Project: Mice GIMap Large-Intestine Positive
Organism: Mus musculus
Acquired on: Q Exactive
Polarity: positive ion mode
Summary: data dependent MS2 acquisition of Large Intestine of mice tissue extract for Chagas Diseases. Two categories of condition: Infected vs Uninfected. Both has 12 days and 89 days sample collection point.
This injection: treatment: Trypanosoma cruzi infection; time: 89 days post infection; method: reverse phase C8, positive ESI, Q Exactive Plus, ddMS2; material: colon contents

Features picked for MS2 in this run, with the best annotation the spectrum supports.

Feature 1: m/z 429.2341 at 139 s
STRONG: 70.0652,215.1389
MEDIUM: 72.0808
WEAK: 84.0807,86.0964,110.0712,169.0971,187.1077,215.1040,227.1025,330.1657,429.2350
C19H33N4O7+; most likely C19H32N4O7 as [M+H]+. No structure assigned. Likely class: Polypeptides. Confidence 0.99.
Possible structures for C19H32N4O7 [M+H]+ (probability): CC(C)C(N)C(=O)NC(CC(=O)O)C(=O)N1CCCC1C(=O)NC(C(=O)O)C(C)C (in silico) (0.22); not listed (0.78)
Fragment ions: 70.0652: C4H8N+; 72.0808: C4H10N+; 86.0964: C5H12N+; 215.1389: C10H19N2O3+; 429.2350: C19H33N4O7+ (precursor)

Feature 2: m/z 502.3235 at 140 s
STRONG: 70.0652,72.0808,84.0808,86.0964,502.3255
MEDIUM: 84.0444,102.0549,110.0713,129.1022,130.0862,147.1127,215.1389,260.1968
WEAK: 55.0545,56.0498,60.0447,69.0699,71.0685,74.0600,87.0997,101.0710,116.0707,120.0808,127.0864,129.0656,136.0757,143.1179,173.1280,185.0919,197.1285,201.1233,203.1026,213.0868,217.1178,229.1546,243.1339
Composition C23H44N5O7+; not identified further. Likely class: Polypeptides. Confidence 1.00.
Fragment ions: 56.0498: C3H6N+; 60.0447: C2H6NO+; 69.0699: C5H9+; 70.0652: C4H8N+; 72.0808: C4H10N+; 74.0600: C3H8NO+; 84.0444: C4H6NO+; 84.0808: C5H10N+; 86.0964: C5H12N+; 102.0549: C4H8NO2+; 110.0713: C5H8N3+; 116.0707: C5H10NO2+; 129.1022: C6H13N2O+; 130.0862: C6H12NO2+; 147.1127: C6H15N2O2+; 201.1233: C9H17N2O3+; 203.1026: C8H15N2O4+; 215.1389: C10H19N2O3+; 229.1546: C11H21N2O3+; 243.1339: C11H19N2O4+; 260.1968: C12H26N3O3+; 502.3255: C23H44N5O7+ (precursor)

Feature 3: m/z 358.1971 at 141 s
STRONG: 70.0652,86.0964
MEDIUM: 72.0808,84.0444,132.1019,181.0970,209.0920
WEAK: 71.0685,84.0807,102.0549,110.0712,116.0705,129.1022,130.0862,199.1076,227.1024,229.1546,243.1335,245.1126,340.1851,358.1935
C16H28N3O6+; most likely C16H27N3O6 as [M+H]+. No structure assigned. Confidence 0.97.
Possible structures for C16H27N3O6 [M+H]+ (probability): Glu-Pro-Ile, CCC(C)C(NC(=O)C1CCCN1C(=O)C(N)CCC(=O)O)C(=O)O (0.15); Glu-Pro-Leu, CC(C)CC(NC(=O)C1CCCN1C(=O)C(N)CCC(=O)O)C(=O)O (0.08); Glu-Ile-Pro, CCC(C)C(NC(=O)C(N)CCC(=O)O)C(=O)N1CCCC1C(=O)O (0.06); not listed (0.71)
Fragment ions: 70.0652: C4H8N+; 72.0808: C4H10N+; 84.0444: C4H6NO+; 84.0807: C5H10N+; 86.0964: C5H12N+; 116.0705: C5H10NO2+; 132.1019: C6H14NO2+; 181.0970: C9H13N2O2+; 199.1076: C9H15N2O3+; 209.0920: C10H13N2O3+; 227.1024: C10H15N2O4+; 229.1546: C11H21N2O3+; 358.1935: C16H28N3O6+ (precursor)

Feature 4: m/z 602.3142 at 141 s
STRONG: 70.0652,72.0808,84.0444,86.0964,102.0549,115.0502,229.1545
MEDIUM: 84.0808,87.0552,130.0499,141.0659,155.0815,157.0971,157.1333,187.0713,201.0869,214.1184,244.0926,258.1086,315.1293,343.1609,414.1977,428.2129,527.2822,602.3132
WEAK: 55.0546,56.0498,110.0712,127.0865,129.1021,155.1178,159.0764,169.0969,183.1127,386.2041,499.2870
C25H44N7O10+; most likely C25H43N7O10 as [M+H]+. No structure assigned. Likely class: Polypeptides. Confidence 0.98.
Fragment ions: 55.0546: C4H7+; 56.0498: C3H6N+; 70.0652: C4H8N+; 72.0808: C4H10N+; 84.0444: C4H6NO+; 84.0808: C5H10N+; 86.0964: C5H12N+; 87.0552: C3H7N2O+; 102.0549: C4H8NO2+; 110.0712: C5H8N3+; 115.0502: C4H7N2O2+; 127.0865: C6H11N2O+; 129.1021: C6H13N2O+; 130.0499: C5H8NO3+; 141.0659: C6H9N2O2+; 155.0815: C7H11N2O2+; 155.1178: C8H15N2O+; 157.0971: C7H13N2O2+; 157.1333: C8H17N2O+; 159.0764: C6H11N2O3+; 169.0969: C8H13N2O2+; 183.1127: C9H15N2O2+; 187.0713: C7H11N2O4+; 201.0869: C8H13N2O4+; 214.1184: C9H16N3O3+; 229.1545: C11H21N2O3+; 244.0926: C9H14N3O5+; 258.1086: C10H16N3O5+; 386.2041: C16H28N5O6+; 414.1977: C17H28N5O7+; 428.2129: C18H30N5O7+; 499.2870: C22H39N6O7+; 527.2822: C23H39N6O8+ (C2H5NO2 lost); 602.3132: C25H44N7O10+ (precursor)

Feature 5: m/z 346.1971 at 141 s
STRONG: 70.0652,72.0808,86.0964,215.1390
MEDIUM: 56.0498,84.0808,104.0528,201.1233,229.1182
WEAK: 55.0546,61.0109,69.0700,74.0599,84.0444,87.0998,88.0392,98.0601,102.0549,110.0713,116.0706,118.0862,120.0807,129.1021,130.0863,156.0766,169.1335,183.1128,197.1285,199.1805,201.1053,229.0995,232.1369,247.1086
C15H28N3O6+; most likely C15H27N3O6 as [M+H]+. No structure assigned. Confidence 0.92.
Fragment ions: 55.0546: C4H7+; 56.0498: C3H6N+; 70.0652: C4H8N+; 72.0808: C4H10N+; 84.0444: C4H6NO+; 84.0808: C5H10N+; 86.0964: C5H12N+; 102.0549: C4H8NO2+; 110.0713: C5H8N3+; 116.0706: C5H10NO2+; 118.0862: C5H12NO2+; 120.0807: C8H10N+; 156.0766: C6H10N3O2+; 169.1335: C9H17N2O+; 183.1128: C9H15N2O2+; 199.1805: C11H23N2O+; 201.1233: C9H17N2O3+; 215.1390: C10H19N2O3+; 229.1182: C10H17N2O4+; 247.1086: C13H15N2O3+ (C2H13NO3 lost)

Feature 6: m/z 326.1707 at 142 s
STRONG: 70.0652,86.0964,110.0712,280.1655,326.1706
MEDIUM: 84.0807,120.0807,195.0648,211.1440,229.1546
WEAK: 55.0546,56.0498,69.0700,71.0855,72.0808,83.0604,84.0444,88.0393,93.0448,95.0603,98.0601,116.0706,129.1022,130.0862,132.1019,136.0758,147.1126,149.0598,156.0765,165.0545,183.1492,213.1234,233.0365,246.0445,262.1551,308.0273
Tentative composition C15H24N3O5+. May be an in-source fragment. Confidence 0.60.
Fragment ions: 70.0652: C4H8N+; 71.0855: C5H11+; 72.0808: C4H10N+; 83.0604: C4H7N2+; 84.0444: C4H6NO+; 84.0807: C5H10N+; 86.0964: C5H12N+; 95.0603: C5H7N2+; 98.0601: C5H8NO+; 110.0712: C5H8N3+; 116.0706: C5H10NO2+; 120.0807: C8H10N+; 129.1022: C6H13N2O+; 130.0862: C6H12NO2+; 147.1126: C6H15N2O2+; 156.0765: C6H10N3O2+; 165.0545: C9H9O3+; 183.1492: C10H19N2O+; 195.0648: C10H11O4+; 211.1440: C11H19N2O2+; 213.1234: C10H17N2O3+; 229.1546: C11H21N2O3+ (C4H3NO2 lost); 280.1655: C14H22N3O3+ (CH2O2 lost); 326.1706: C15H24N3O5+ (precursor)

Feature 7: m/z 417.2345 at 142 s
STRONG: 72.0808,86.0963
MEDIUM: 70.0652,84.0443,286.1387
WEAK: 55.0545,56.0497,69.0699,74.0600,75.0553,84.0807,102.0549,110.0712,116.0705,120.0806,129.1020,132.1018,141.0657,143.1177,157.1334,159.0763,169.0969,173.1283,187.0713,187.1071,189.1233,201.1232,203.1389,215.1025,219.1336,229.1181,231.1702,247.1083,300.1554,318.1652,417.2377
C18H33N4O7+; most likely C18H32N4O7 as [M+H]+. No structure assigned. Confidence 0.99.
Fragment ions: 55.0545: C4H7+; 70.0652: C4H8N+; 72.0808: C4H10N+; 84.0443: C4H6NO+; 84.0807: C5H10N+; 86.0963: C5H12N+; 102.0549: C4H8NO2+; 110.0712: C5H8N3+; 132.1018: C6H14NO2+; 141.0657: C6H9N2O2+; 143.1177: C7H15N2O+; 159.0763: C6H11N2O3+; 187.0713: C7H11N2O4+; 187.1071: C8H15N2O3+; 189.1233: C8H17N2O3+; 201.1232: C9H17N2O3+; 203.1389: C9H19N2O3+; 215.1025: C9H15N2O4+; 229.1181: C10H17N2O4+; 231.1702: C11H23N2O3+; 286.1387: C12H20N3O5+; 417.2377: C18H33N4O7+ (precursor)

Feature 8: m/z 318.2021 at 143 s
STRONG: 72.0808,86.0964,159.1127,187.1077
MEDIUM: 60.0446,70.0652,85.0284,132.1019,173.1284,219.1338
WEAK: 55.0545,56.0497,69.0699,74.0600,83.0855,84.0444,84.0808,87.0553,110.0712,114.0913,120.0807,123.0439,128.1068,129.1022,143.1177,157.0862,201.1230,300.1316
C14H28N3O5+; most likely C14H27N3O5 as [M+H]+. No structure assigned. Likely class: Polypeptides. Confidence 0.98.
Possible structures for C14H27N3O5 [M+H]+ (probability): Val-Ser-Leu, CC(C)CC(NC(=O)C(CO)NC(=O)C(N)C(C)C)C(=O)O (0.30); Val-Ser-Ile, CCC(C)C(NC(=O)C(CO)NC(=O)C(N)C(C)C)C(=O)O (0.09); not listed (0.61)
Fragment ions: 55.0545: C4H7+; 60.0446: C2H6NO+; 70.0652: C4H8N+; 72.0808: C4H10N+; 84.0808: C5H10N+; 85.0284: C4H5O2+; 86.0964: C5H12N+; 87.0553: C3H7N2O+; 114.0913: C6H12NO+; 120.0807: C8H10N+; 132.1019: C6H14NO2+; 159.1127: C7H15N2O2+; 173.1284: C8H17N2O2+; 187.1077: C8H15N2O3+; 201.1230: C9H17N2O3+; 219.1338: C9H19N2O4+ (C5H9NO lost)
